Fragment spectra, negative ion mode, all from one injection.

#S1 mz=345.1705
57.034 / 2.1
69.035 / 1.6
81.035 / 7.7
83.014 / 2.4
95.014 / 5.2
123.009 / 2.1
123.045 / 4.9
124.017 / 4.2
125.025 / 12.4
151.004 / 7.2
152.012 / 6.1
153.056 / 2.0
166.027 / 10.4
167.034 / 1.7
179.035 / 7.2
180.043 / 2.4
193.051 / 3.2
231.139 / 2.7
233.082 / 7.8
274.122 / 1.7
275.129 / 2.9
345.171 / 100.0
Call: Peaks explained: 233.082 C13H13O4-, 179.035 C9H7O4-, 125.025 C6H5O3-, 81.035 C5H5O-. Ion C20H25O5-, likely [M-H]- of C20H26O5; structure open. (p = 1.00). CE 27.5.

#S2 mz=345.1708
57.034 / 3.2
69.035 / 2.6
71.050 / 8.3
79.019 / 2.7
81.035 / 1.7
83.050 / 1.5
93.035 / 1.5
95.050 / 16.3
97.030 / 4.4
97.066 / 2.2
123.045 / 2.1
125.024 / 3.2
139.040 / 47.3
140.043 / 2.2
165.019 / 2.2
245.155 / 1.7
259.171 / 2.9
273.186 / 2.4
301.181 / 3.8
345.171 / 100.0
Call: Assigned ions: 139.040 C7H7O3-, 97.030 C5H5O2-, 95.050 C6H7O-, 71.050 C4H7O-. Ion C20H25O5-, likely [M-H]- of C20H26O5; structure open. (p = 0.98). CE 27.5.

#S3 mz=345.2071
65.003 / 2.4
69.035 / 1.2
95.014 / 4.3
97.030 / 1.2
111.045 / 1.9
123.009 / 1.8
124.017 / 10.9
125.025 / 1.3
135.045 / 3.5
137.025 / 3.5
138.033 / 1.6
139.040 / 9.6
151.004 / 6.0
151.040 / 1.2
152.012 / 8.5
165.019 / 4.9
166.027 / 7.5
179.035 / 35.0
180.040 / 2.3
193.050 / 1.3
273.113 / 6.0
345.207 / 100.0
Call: Main product ions: 273.113 C16H17O4-, 179.035 C9H7O4-, 165.019 C8H5O4-, 139.040 C7H7O3-, 135.045 C8H7O2-, 95.014 C5H3O2-. Ion C21H29O4-, likely [M-H]- of C21H30O4; structure open. (p = 0.98). CE 27.5.

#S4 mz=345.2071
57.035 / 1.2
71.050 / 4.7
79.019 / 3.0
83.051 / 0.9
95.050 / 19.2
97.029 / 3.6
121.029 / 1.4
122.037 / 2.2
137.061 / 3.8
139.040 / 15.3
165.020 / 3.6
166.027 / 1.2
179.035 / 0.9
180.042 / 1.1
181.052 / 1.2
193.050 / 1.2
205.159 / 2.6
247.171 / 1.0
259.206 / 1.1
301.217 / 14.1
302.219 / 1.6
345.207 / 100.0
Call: Main product ions: 301.217 C20H29O2-, 139.040 C7H7O3-, 95.050 C6H7O-. Ion C21H29O4-, likely [M-H]- of C21H30O4; structure open. (p = 0.99). CE 27.5.
Possible structures for C21H30O4 [M-H]- (probability): CCCCCC=CCC=CCCCC(=O)c1c(O)cc(O)c(C)c1O (in silico) (12%); other (88%)

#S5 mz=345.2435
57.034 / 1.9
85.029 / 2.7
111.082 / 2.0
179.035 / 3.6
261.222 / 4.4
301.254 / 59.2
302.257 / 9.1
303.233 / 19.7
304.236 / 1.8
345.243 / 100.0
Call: Assigned ions: 303.233 C20H31O2-, 301.254 C21H33O-, 85.029 C4H5O2-. Ion C22H33O3-, likely [M-H]- of C22H34O3; structure open. (p = 0.99). CE 27.5.
Possible structures for C22H34O3 [M-H]- (probability): CCCCCC=CCC=CCCCCCCCc1cc(O)cc(=O)o1 (in silico) (18%); 20-(oxiren-2-yl)icosa-15,17,19-trienoic acid, O=C(O)CCCCCCCCCCCCCC=CC=CC=CC1=CO1 (7%); Ginkgolic acid, CCCCCCC=CCCCCCCCc1cccc(O)c1C(=O)O (3%); other (72%)

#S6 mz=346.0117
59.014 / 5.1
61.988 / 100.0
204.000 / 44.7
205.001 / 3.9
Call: Not annotated. CE 27.5.

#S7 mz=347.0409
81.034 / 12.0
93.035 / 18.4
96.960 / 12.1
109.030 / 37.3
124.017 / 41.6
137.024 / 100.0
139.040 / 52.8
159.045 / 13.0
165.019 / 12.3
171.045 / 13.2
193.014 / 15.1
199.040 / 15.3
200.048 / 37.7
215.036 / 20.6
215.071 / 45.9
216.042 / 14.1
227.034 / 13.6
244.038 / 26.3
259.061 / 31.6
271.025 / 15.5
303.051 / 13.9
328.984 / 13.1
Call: Fragment formulas: 259.061 C14H11O5-, 215.071 C13H11O3-, 215.036 C12H7O4-, 137.024 C7H5O3-, 109.030 C6H5O2-, 93.035 C6H5O-. Ion C16H11O9-, likely [M-H]- of C16H12O9; structure open. (p = 0.99). CE 27.5.

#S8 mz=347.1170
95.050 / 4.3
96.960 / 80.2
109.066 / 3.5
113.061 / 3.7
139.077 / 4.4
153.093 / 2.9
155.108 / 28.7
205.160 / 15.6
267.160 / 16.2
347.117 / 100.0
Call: Fragment formulas: 267.160 C15H23O4-, 205.160 C14H21O-, 155.108 C9H15O2-, 96.960 HO4S-. Ion C15H23O7S-, likely [M-H]- of C15H24O7S; structure open. (p = 0.99). CE 27.5.

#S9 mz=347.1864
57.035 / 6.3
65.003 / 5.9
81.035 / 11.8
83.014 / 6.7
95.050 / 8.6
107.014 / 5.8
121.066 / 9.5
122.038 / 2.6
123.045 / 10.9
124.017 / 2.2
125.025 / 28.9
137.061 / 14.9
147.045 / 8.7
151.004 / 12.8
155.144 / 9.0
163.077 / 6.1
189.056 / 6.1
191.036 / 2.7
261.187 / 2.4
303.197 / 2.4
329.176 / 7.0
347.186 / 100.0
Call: Assigned ions: 137.061 C8H9O2-, 125.025 C6H5O3-, 123.045 C7H7O2-, 81.035 C5H5O-. Ion C20H27O5-, likely [M-H]- of C20H28O5; structure open. (p = 0.99). CE 27.5.

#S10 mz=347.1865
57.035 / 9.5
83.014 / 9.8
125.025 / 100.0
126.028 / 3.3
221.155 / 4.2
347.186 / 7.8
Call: Fragment formulas: 125.025 C6H5O3-, 83.014 C4H3O2-. Ion C20H27O5-, likely [M-H]- of C20H28O5; structure open. (p = 0.97). CE 27.5.

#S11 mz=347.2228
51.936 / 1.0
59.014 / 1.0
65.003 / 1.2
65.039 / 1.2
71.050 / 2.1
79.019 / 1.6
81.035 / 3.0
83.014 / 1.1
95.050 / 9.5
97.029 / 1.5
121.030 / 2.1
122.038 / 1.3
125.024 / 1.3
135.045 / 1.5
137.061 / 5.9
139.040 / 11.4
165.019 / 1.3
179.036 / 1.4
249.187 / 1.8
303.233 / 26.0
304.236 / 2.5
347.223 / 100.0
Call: Fragments: 303.233 C20H31O2-, 139.040 C7H7O3-. Ion C21H31O4-, likely [M-H]- of C21H32O4; structure open. (p = 0.99). CE 27.5.
Possible structures for C21H32O4 [M-H]- (probability): CCCCC=CCCCCCCCC(=O)c1c(O)cc(O)c(C)c1O (in silico) (22%); other (78%)

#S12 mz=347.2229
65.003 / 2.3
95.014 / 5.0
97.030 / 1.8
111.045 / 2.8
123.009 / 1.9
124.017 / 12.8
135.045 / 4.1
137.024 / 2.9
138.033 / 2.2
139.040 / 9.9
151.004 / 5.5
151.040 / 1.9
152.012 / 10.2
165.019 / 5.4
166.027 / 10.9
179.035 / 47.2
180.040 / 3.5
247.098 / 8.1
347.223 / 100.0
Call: Main product ions: 247.098 C14H15O4-, 179.035 C9H7O4-, 165.019 C8H5O4-, 139.040 C7H7O3-, 135.045 C8H7O2-, 95.014 C5H3O2-. Ion C21H31O4-, likely [M-H]- of C21H32O4; structure open. (p = 0.99). CE 27.5.

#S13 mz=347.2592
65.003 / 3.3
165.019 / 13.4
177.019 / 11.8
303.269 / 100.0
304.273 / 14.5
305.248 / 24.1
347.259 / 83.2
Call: Fragments: 305.248 C20H33O2-, 303.269 C21H35O-. Ion C22H35O3-, likely [M-H]- of C22H36O3; structure open. (p = 0.99). CE 27.5.
Possible structures for C22H36O3 [M-H]- (probability): (3-pentadecylphenyl) hydrogen carbonate, CCCCCCCCCCCCCCCc1cccc(OC(=O)O)c1 (35%); Anacardic acid, CCCCCCCCCCCCCCCc1cccc(O)c1C(=O)O (8%); other (57%)

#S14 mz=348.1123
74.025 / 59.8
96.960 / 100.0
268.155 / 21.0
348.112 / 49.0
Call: Formula C14H23NO7S ([M-H]-), rings plus double bonds: 4. No structure assigned. CE 27.5.

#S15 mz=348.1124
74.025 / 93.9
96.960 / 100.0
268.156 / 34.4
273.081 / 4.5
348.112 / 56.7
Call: Main product ions: 268.156 C14H22NO4-, 96.960 HO4S-, 74.025 C2H4NO2-. Level 4: C14H23NO7S | [M-H]-. CE 27.5.

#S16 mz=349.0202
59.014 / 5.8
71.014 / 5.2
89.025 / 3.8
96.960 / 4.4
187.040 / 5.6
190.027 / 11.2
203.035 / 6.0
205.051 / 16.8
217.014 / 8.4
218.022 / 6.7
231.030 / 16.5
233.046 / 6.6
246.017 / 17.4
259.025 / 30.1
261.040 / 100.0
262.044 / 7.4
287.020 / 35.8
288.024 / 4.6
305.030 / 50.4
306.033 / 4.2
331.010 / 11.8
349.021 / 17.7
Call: Assigned ions: 305.030 C14H9O8-, 261.040 C13H9O6-. Ion C15H9O10-, likely [M-H]- of C15H10O10; structure open. (p = 0.99). CE 27.5.

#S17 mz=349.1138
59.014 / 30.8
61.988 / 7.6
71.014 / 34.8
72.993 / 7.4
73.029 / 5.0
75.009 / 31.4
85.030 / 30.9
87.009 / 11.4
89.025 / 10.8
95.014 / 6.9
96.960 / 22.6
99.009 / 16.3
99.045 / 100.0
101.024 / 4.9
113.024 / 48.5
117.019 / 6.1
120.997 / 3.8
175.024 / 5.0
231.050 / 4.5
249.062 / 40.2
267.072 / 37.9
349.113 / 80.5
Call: Fragment formulas: 267.072 C9H15O9-, 249.062 C9H13O8-, 113.024 C5H5O3-, 99.045 C5H7O2-, 75.009 C2H3O3-, 71.014 C3H3O2-. Ion formula C14H21O10-; adduct and structure open. (p = 1.00). CE 27.5.

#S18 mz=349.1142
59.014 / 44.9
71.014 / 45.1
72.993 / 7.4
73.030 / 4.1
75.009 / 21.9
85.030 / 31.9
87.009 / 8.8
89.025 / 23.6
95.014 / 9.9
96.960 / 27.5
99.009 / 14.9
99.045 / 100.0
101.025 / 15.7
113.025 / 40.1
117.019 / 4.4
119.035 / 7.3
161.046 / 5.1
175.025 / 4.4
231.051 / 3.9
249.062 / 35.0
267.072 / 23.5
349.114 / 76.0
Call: Fragment formulas: 249.062 C9H13O8-, 113.025 C5H5O3-, 99.045 C5H7O2-, 85.030 C4H5O2-, 71.014 C3H3O2-, 59.014 C2H3O2-. Ion formula C14H21O10-; adduct and structure open. (p = 1.00). CE 27.5.

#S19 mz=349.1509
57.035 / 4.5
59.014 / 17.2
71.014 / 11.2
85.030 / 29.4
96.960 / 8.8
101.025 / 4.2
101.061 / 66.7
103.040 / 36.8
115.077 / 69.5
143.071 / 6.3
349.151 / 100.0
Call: Ion formula C15H25O9-; adduct and structure open. (p = 1.00). CE 27.5.

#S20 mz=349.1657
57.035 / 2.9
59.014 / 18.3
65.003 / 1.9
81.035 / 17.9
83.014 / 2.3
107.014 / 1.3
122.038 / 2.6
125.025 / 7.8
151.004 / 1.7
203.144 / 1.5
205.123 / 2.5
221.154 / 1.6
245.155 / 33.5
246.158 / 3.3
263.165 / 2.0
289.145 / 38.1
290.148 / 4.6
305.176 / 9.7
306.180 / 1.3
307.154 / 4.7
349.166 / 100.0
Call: Assigned ions: 289.145 C17H21O4-, 245.155 C16H21O2-, 81.035 C5H5O-, 59.014 C2H3O2-. Ion formula C19H25O6-; adduct and structure open. (p = 1.00). CE 27.5.

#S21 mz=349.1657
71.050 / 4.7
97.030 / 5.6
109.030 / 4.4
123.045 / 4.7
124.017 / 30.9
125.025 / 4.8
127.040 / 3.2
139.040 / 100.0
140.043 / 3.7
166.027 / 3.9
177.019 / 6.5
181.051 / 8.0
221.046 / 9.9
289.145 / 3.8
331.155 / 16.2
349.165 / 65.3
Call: Assigned ions: 331.155 C19H23O5-, 139.040 C7H7O3-. Ion C19H25O6-, likely [M-H]- of C19H26O6; structure open. (p = 0.97). CE 27.5.

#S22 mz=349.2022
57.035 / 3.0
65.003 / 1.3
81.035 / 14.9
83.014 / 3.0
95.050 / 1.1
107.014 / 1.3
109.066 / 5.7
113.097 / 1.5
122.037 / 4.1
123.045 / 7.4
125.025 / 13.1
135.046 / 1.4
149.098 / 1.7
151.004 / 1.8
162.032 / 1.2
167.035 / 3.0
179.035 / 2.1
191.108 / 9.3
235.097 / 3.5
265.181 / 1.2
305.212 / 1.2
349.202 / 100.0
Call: Main product ions: 191.108 C12H15O2-, 125.025 C6H5O3-, 123.045 C7H7O2-, 81.035 C5H5O-. Ion C20H29O5-, likely [M-H]- of C20H30O5; structure open. (p = 0.99). CE 27.5.
Possible structures for C20H30O5 [M-H]- (probability): CCCCCCC(O)CC=CCCCC(=O)c1c(O)cc(O)cc1O (in silico) (12%); other (88%)

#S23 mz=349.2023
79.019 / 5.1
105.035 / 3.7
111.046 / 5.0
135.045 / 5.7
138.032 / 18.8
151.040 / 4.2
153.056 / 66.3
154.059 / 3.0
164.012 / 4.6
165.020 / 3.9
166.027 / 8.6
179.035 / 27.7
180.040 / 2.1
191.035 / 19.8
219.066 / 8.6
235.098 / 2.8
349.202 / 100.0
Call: Main product ions: 179.035 C9H7O4-, 153.056 C8H9O3-. Ion C20H29O5-, likely [M-H]- of C20H30O5; structure open. (p = 0.98). CE 27.5.

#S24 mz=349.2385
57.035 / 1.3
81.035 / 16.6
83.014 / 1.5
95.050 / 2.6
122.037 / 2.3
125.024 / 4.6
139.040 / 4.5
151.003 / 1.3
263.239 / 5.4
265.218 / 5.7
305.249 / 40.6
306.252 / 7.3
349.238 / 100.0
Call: Fragments: 305.249 C20H33O2-, 265.218 C17H29O2-, 263.239 C18H31O-, 81.035 C5H5O-. Ion C21H33O4-, likely [M-H]- of C21H34O4; structure open. (p = 1.00). CE 27.5.
Possible structures for C21H34O4 [M-H]- (probability): 13-methyl-1-(2,4,6-trihydroxyphenyl)tetradecan-1-one, CC(C)CCCCCCCCCCCC(=O)c1c(O)cc(O)cc1O (20%); CCCCCCCCCCCCCCC(=O)c1c(O)cc(O)cc1O (in silico) (18%); other (62%)

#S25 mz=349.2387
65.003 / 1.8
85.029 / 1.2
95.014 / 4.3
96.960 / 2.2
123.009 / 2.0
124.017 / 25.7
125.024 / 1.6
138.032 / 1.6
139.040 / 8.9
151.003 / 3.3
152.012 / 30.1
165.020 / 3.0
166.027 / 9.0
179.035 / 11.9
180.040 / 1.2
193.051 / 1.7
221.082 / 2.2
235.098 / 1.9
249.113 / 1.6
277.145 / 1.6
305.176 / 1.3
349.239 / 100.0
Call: Assigned ions: 179.035 C9H7O4-, 139.040 C7H7O3-. Ion C21H33O4-, likely [M-H]- of C21H34O4; structure open. (p = 0.99). CE 27.5.
Possible structures for C21H34O4 [M-H]- (probability): CCCCCCCCCCCCCC(=O)c1c(O)cc(O)cc1OC (in silico) (11%); CCCCCCCCCCCCCCC1=C(O)C(=O)C=C(OC)C1=O (6%); CCCCCCCCCCCCCC(=O)c1c(O)cc(OC)cc1O (in silico) (6%); other (77%)

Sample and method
Species named by the depositors: Syzygium hancei
MS platform: Q Exactive
Project: Reference metabolome of Syzygium hancei, several tissues, redundant spectra removed
